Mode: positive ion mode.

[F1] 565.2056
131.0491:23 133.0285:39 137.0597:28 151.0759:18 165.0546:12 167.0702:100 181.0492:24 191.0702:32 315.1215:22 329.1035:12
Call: Composition C31H33O10+; not identified further. Retention 249 s.
Annotated peaks: 315.1215: C18H19O5+; 191.0702: C11H11O3+; 181.0492: C9H9O4+; 167.0702: C9H11O3+; 165.0546: C9H9O3+; 151.0759: C9H11O2+; 137.0597: C8H9O2+; 133.0285: C8H5O2+; 131.0491: C9H7O+

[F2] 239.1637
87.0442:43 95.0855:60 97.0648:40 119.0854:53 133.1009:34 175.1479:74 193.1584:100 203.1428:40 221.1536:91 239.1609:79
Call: No confident match or formula. Retention 249 s.

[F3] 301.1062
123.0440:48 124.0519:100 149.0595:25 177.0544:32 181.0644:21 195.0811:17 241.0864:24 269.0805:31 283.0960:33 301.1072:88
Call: C17H17O5+; most likely C17H16O5 as [M+H]+. No structure assigned. Retention 233 s.
Annotated peaks: 301.1072: C17H17O5+ (precursor); 283.0960: C17H15O4+; 269.0805: C16H13O4+; 241.0864: C15H13O3+; 195.0811: C14H11O+; 181.0644: C13H9O+; 177.0544: C10H9O3+; 149.0595: C9H9O2+; 124.0519: C7H8O2+•; 123.0440: C7H7O2+
Ranked candidates for C17H16O5 [M+H]+: COc1cc(C=C(C=O)Oc2ccccc2OC)ccc1O: 42%; 2,3-bis(4-hydroxy-3-methoxyphenyl)prop-2-enal, COc1cc(C=C(C=O)c2ccc(O)c(OC)c2)ccc1O: 3%; other: 55%

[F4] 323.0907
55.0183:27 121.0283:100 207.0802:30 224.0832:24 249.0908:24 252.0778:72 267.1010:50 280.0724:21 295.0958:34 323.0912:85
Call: Composition C19H15O5+; not identified further. Retention 245 s.
Annotated peaks: 323.0912: C19H15O5+ (precursor); 295.0958: C18H15O4+; 280.0724: C17H12O4+•; 267.1010: C17H15O3+; 252.0778: C16H12O3+•; 249.0908: C17H13O2+; 224.0832: C15H12O2+•; 207.0802: C15H11O+; 121.0283: C7H5O2+; 55.0183: C3H3O+

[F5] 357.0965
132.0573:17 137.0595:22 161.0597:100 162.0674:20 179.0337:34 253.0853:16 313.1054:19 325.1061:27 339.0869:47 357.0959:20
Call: The ion is best explained as C19H17O7+. Retention 233 s.
Annotated peaks: 357.0959: C19H17O7+ (precursor); 339.0869: C19H15O6+; 253.0853: C16H13O3+; 179.0337: C9H7O4+; 162.0674: C10H10O2+•; 161.0597: C10H9O2+; 137.0595: C8H9O2+; 132.0573: C9H8O+•

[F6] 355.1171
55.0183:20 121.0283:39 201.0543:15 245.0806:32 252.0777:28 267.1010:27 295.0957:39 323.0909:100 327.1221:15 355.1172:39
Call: C20H19O6+; most likely C20H18O6 as [M+H]+. No structure assigned. Retention 245 s.
Annotated peaks: 355.1172: C20H19O6+ (precursor); 327.1221: C19H19O5+; 323.0909: C19H15O5+; 295.0957: C18H15O4+; 267.1010: C17H15O3+; 252.0777: C16H12O3+•; 245.0806: C14H13O4+; 201.0543: C12H9O3+; 121.0283: C7H5O2+; 55.0183: C3H3O+
Ranked candidates for C20H18O6 [M+H]+: COC1=C(c2ccc(O)cc2)C2(CO2)C(OC)(c2ccc(O)cc2)C1=O: 8%; 3-Hydroxyterphenyllin, COc1cc(-c2ccc(O)cc2)c(OC)c(O)c1-c1ccc(O)c(O)c1: 3%; other: 89%

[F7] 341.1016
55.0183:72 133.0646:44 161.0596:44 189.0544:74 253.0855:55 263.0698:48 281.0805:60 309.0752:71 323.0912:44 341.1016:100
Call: Composition C19H17O6+; not identified further. Retention 245 s.
Annotated peaks: 341.1016: C19H17O6+ (precursor); 323.0912: C19H15O5+; 309.0752: C18H13O5+; 281.0805: C17H13O4+; 263.0698: C17H11O3+; 253.0855: C16H13O3+; 189.0544: C11H9O3+; 161.0596: C10H9O2+; 133.0646: C9H9O+; 55.0183: C3H3O+

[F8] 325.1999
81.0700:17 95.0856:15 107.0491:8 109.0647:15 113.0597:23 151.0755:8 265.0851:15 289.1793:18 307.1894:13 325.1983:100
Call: No annotation. Retention 232 s.

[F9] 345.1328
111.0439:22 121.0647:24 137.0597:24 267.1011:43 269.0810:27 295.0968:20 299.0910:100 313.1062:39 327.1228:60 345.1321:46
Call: C19H21O6+; most likely C19H20O6 as [M+H]+. No structure assigned. Retention 234 s.
Annotated peaks: 345.1321: C19H21O6+ (precursor); 327.1228: C19H19O5+; 313.1062: C18H17O5+; 299.0910: C17H15O5+; 295.0968: C18H15O4+; 269.0810: C16H13O4+; 267.1011: C17H15O3+; 137.0597: C8H9O2+; 121.0647: C8H9O+; 111.0439: C6H7O2+

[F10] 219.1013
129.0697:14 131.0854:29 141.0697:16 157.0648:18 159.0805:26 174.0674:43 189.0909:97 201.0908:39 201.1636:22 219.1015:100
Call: Composition C13H15O3+; not identified further. Retention 242 s.
Annotated peaks: 219.1015: C13H15O3+ (precursor); 201.0908: C13H13O2+; 189.0909: C12H13O2+; 174.0674: C11H10O2+•; 159.0805: C11H11O+; 157.0648: C11H9O+; 141.0697: C11H9+; 131.0854: C10H11+; 129.0697: C10H9+

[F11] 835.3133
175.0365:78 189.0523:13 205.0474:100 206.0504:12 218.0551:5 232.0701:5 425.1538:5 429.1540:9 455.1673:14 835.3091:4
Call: No annotation. Retention 237 s.

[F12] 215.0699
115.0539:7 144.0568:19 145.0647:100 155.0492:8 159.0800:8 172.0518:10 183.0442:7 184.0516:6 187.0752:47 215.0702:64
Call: Composition C13H11O3+; not identified further. Retention 241 s.
Annotated peaks: 215.0702: C13H11O3+ (precursor); 187.0752: C12H11O2+; 183.0442: C12H7O2+; 172.0518: C11H8O2+•; 159.0800: C11H11O+; 155.0492: C11H7O+; 145.0647: C10H9O+; 144.0568: C10H8O+•; 115.0539: C9H7+

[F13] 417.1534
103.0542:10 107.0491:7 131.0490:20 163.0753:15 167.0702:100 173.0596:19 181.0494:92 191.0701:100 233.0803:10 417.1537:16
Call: Composition C22H25O8+; not identified further. Likely class: Furanoid lignans. Retention 242 s.
Annotated peaks: 417.1537: C22H25O8+ (precursor); 233.0803: C13H13O4+; 191.0701: C11H11O3+; 181.0494: C9H9O4+; 173.0596: C11H9O2+; 167.0702: C9H11O3+; 163.0753: C10H11O2+; 131.0490: C9H7O+; 107.0491: C7H7O+; 103.0542: C8H7+

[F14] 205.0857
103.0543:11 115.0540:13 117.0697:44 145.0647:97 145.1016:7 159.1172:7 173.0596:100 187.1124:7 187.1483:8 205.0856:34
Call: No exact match. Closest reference: Sinapyl alcohol, COc1cc(C=CCO)cc(OC)c1O ([M+H-H2O]+ 193.0859), shifted by +12.0000 (+C). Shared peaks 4, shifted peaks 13. Ion formula C12H13O3+. The scaffold is a hypothesis. Retention 231 s.
Annotated peaks: 205.0856: C12H13O3+ (precursor); 173.0596: C11H9O2+; 145.0647: C10H9O+; 117.0697: C9H9+; 115.0540: C9H7+; 103.0543: C8H7+

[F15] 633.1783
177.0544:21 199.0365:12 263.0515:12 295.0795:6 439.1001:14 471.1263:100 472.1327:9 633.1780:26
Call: C28H34NaO15+; most likely C28H34O15 as [M+Na]+. No structure assigned. Retention 238 s.
Annotated peaks: 633.1780: C28H34NaO15+ (precursor); 471.1263: C22H24NaO10+; 439.1001: C21H20NaO9+; 295.0795: C12H16NaO7+; 199.0365: C10H8NaO3+; 177.0544: C10H9O3+
Ranked candidates for C28H34O15 [M+Na]+: COC(=O)CC1C(C(=O)OC)=COC(OC2OC(CO)C(O)C(O)C2O)C1=CCOC(=O)C=Cc1ccc(O)c(OC)c1 (in silico): 15%; other: 85%

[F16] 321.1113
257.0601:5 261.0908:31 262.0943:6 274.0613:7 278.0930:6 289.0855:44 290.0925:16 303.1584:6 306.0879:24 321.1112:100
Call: Composition C20H17O4+; not identified further. Retention 239 s.
Annotated peaks: 321.1112: C20H17O4+ (precursor); 306.0879: C19H14O4+•; 289.0855: C19H13O3+; 278.0930: C18H14O3+•; 261.0908: C18H13O2+

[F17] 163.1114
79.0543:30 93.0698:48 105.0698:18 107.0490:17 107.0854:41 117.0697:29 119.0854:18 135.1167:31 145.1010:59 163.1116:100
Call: Level 3: related to the [M+H-2H2O]+ ion of Dihydrojasmonic Acid, CCCCCC1C(=O)CCC1CC(=O)O, with -CH2 (-14.0157 Da). (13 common, 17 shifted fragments) Ion formula C11H15O+. The scaffold is a hypothesis. Retention 234 s.
Annotated peaks: 163.1116: C11H15O+ (precursor); 145.1010: C11H13+; 135.1167: C10H15+; 119.0854: C9H11+; 117.0697: C9H9+; 107.0854: C8H11+; 107.0490: C7H7O+; 105.0698: C8H9+; 93.0698: C7H9+; 79.0543: C6H7+

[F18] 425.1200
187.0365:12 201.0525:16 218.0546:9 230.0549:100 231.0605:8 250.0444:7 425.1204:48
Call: C21H22NaO8+; most likely C21H22O8 as [M+Na]+. No structure assigned. Likely class: Organooxygen compounds. Retention 235 s.
Annotated peaks: 425.1204: C21H22NaO8+ (precursor); 230.0549: C11H11NaO4+•; 201.0525: C10H10NaO3+; 187.0365: C9H8NaO3+
Ranked candidates for C21H22O8 [M+Na]+: COc1cc(C(=O)C(CO)Oc2c(OC)cc(C=CC=O)cc2OC)ccc1O (in silico): 20%; other: 80%

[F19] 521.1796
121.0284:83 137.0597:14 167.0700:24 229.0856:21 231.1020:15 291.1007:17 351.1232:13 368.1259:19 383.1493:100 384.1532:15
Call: Composition C29H29O9+; not identified further. Retention 230 s.
Annotated peaks: 383.1493: C22H23O6+; 368.1259: C21H20O6+•; 351.1232: C21H19O5+; 291.1007: C19H15O3+; 231.1020: C14H15O3+; 229.0856: C14H13O3+; 167.0700: C9H11O3+; 137.0597: C8H9O2+; 121.0284: C7H5O2+

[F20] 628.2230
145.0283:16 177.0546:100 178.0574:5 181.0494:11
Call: C28H38NO15+; most likely C28H34O15 as [M+NH4]+. No structure assigned. Retention 239 s.
Annotated peaks: 181.0494: C9H9O4+; 177.0546: C10H9O3+; 145.0283: C9H5O2+

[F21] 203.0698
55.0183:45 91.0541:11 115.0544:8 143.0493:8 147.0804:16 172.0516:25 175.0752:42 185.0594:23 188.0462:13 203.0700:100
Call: Composition C12H11O3+; not identified further. Retention 246 s.
Annotated peaks: 203.0700: C12H11O3+ (precursor); 188.0462: C11H8O3+•; 185.0594: C12H9O2+; 175.0752: C11H11O2+; 172.0516: C11H8O2+•; 147.0804: C10H11O+; 143.0493: C10H7O+; 115.0544: C9H7+; 91.0541: C7H7+; 55.0183: C3H3O+

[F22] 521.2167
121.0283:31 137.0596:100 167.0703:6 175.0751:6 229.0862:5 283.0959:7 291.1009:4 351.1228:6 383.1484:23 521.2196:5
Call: Ion formula probably C30H33O8+. Retention 241 s.
Annotated peaks: 521.2196: C30H33O8+ (precursor); 383.1484: C22H23O6+; 351.1228: C21H19O5+; 291.1009: C19H15O3+; 283.0959: C17H15O4+; 229.0862: C14H13O3+; 175.0751: C11H11O2+; 167.0703: C9H11O3+; 137.0596: C8H9O2+; 121.0283: C7H5O2+

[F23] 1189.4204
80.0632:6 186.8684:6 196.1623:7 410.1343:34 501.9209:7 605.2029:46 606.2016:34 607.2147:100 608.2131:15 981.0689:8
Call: No confident match or formula. Retention 247 s.

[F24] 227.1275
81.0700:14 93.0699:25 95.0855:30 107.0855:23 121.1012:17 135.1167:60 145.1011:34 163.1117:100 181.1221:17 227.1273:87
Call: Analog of Dodecanedioic acid (O=C(O)CCCCCCCCCCC(=O)O); mass difference -4.0313, -H4. (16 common, 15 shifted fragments) That gives C12H18O4 ([M+H]+). Treat the relationship as a lead only. Retention 234 s.
Annotated peaks: 227.1273: C12H19O4+ (precursor); 181.1221: C11H17O2+; 163.1117: C11H15O+; 145.1011: C11H13+; 135.1167: C10H15+; 121.1012: C9H13+; 107.0855: C8H11+; 95.0855: C7H11+; 93.0699: C7H9+; 81.0700: C6H9+

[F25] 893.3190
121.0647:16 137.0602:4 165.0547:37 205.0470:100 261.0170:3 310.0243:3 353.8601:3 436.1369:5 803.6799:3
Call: Unknown. Retention 247 s.

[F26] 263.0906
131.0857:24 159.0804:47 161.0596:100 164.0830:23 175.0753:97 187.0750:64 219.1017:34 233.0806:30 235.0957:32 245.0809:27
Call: Composition C14H15O5+; not identified further. Retention 251 s.
Annotated peaks: 245.0809: C14H13O4+; 235.0957: C13H15O4+; 233.0806: C13H13O4+; 219.1017: C13H15O3+; 187.0750: C12H11O2+; 175.0753: C11H11O2+; 164.0830: C10H12O2+•; 161.0596: C10H9O2+; 159.0804: C11H11O+; 131.0857: C10H11+

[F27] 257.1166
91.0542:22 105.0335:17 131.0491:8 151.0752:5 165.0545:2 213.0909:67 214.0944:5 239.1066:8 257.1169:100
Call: Composition C16H17O3+; not identified further. Retention 246 s.
Annotated peaks: 257.1169: C16H17O3+ (precursor); 239.1066: C16H15O2+; 213.0909: C14H13O2+; 151.0752: C9H11O2+; 131.0491: C9H7O+; 105.0335: C7H5O+; 91.0542: C7H7+

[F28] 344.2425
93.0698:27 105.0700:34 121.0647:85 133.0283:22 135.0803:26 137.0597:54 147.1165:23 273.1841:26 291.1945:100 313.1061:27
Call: C18H34NO5+; most likely C18H30O5 as [M+NH4]+. No structure assigned. Retention 244 s.
Annotated peaks: 291.1945: C18H27O3+; 273.1841: C18H25O2+; 147.1165: C11H15+; 137.0597: C8H9O2+; 135.0803: C9H11O+; 133.0283: C8H5O2+; 121.0647: C8H9O+; 105.0700: C8H9+; 93.0698: C7H9+

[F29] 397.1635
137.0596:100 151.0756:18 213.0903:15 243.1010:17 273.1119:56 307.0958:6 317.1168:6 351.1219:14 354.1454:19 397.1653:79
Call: Composition C23H25O6+; not identified further. Retention 238 s.
Annotated peaks: 397.1653: C23H25O6+ (precursor); 354.1454: C21H22O5+•; 351.1219: C21H19O5+; 317.1168: C21H17O3+; 307.0958: C19H15O4+; 273.1119: C16H17O4+; 243.1010: C15H15O3+; 213.0903: C14H13O2+; 151.0756: C9H11O2+; 137.0596: C8H9O2+

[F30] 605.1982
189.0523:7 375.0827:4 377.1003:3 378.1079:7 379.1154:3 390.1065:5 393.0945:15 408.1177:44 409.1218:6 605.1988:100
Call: C31H34NaO11+; most likely C31H34O11 as [M+Na]+. No structure assigned. Likely class: 2-arylbenzofuran flavonoids. Retention 245 s.
Annotated peaks: 605.1988: C31H34NaO11+ (precursor); 408.1177: C21H21NaO7+•; 393.0945: C20H18NaO7+; 390.1065: C21H19NaO6+•; 379.1154: C20H20NaO6+; 378.1079: C20H19NaO6+•; 377.1003: C20H18NaO6+; 375.0827: C20H16NaO6+; 189.0523: C9H10NaO3+
Ranked candidates for C31H34O11 [M+Na]+: buddlenol A, COc1cc(C(O)C(CO)Oc2c(OC)cc(C3Oc4c(OC)cc(C=CC=O)cc4C3CO)cc2OC)ccc1O: 48%; other: 52%

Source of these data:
Instrument: Q Exactive
Preparation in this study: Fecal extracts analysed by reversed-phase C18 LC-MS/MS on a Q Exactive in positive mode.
Run type: medium control
Dataset: ONR Primary - Rat - fecal
MassIVE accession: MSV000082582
